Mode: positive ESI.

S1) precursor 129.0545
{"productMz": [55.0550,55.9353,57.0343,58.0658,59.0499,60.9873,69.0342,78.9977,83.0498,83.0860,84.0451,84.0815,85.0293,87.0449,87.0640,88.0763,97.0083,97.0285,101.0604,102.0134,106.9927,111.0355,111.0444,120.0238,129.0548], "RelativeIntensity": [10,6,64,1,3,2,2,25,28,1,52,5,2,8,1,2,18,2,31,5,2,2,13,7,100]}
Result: Peaks explained: 101.0604 C5H9O2+, 83.0498 C5H7O+, 57.0343 C3H5O+. Composition C6H9O3+; not identified further. (p = 0.99). Retention 0.6 min.

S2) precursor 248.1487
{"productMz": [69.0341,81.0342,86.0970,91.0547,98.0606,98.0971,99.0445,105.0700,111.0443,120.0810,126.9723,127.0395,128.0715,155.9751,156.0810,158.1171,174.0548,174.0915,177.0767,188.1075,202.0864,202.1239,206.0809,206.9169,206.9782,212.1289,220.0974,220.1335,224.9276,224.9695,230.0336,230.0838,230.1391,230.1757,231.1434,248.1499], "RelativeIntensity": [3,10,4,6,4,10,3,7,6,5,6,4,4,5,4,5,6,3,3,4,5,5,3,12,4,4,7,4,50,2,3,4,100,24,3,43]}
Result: Composition C11H22NO5+; not identified further. This ion alone may not settle the call. (p = 0.96). Retention 0.6 min.

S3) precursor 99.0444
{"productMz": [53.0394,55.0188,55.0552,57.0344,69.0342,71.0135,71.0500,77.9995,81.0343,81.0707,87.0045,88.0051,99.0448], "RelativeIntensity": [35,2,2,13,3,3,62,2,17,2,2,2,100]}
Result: Composition C5H7O2+; not identified further. (p = 1.00). Retention 0.6 min.
Structure candidates, most likely first: Levulinic acid, CC(=O)CCC(=O)O as [M+H-H2O]+, p=0.30 | 2-methylbut-2-enedial, CC(C=O)=CC=O as [M+H]+, p=0.05 | alpha-Angelica lactone, CC1=CCC(=O)O1 as [M+H]+, p=0.03 | something else, p=0.62

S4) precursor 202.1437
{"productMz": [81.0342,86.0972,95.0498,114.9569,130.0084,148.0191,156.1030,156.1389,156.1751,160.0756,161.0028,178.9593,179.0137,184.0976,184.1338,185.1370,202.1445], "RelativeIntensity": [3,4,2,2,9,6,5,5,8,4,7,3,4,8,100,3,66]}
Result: Peaks explained: 184.1338 C10H18NO2+, 156.1389 C9H18NO+, 156.1030 C8H14NO2+. Likely formula C10H19NO3 ([M+H]+, ion C10H20NO3+). (p = 0.95). Retention 0.7 min.

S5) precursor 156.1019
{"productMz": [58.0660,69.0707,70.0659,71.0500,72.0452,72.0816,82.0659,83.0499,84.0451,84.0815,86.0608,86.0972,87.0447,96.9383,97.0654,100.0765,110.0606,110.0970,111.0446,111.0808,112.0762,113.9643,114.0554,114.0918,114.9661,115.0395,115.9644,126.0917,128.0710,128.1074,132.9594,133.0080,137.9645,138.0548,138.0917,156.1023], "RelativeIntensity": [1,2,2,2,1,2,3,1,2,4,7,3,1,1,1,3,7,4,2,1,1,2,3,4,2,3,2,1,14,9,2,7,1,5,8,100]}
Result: Composition C8H14NO2+; not identified further. (p = 1.00). Retention 0.7 min.

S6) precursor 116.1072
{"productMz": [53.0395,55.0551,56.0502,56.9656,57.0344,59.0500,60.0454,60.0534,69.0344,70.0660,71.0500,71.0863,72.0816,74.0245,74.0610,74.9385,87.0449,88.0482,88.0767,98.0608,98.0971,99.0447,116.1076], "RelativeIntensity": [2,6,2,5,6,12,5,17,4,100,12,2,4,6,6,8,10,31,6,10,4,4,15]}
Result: Main product ions: 71.0500 C4H7O+, 70.0660 C4H8N+, 59.0500 C3H7O+. Composition C6H14NO+; not identified further. (p = 0.99). Retention 0.8 min.

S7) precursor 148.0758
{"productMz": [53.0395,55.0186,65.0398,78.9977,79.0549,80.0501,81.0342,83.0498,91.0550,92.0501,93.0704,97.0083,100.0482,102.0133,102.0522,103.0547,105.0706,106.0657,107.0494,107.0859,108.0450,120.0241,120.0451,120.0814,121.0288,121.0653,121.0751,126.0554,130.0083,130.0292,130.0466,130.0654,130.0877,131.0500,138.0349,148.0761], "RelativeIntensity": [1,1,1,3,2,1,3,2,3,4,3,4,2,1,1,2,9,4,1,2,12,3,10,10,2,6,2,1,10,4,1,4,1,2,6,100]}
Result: Composition C9H10NO+; not identified further. (p = 0.99). Retention 0.8 min.

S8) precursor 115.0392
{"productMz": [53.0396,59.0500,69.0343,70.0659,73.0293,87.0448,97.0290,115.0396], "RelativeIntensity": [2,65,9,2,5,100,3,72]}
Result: Composition C5H7O3+; not identified further. (p = 1.00). Retention 0.9 min.

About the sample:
Source given for the study: cereal vinegar sediment (food)
Instrument: Q Exactive HF-X
This injection: method: positive mode, HSS T3, Q Exactive HF-X; material: cereal vinegar sediment; extract: 80% methanol
Study: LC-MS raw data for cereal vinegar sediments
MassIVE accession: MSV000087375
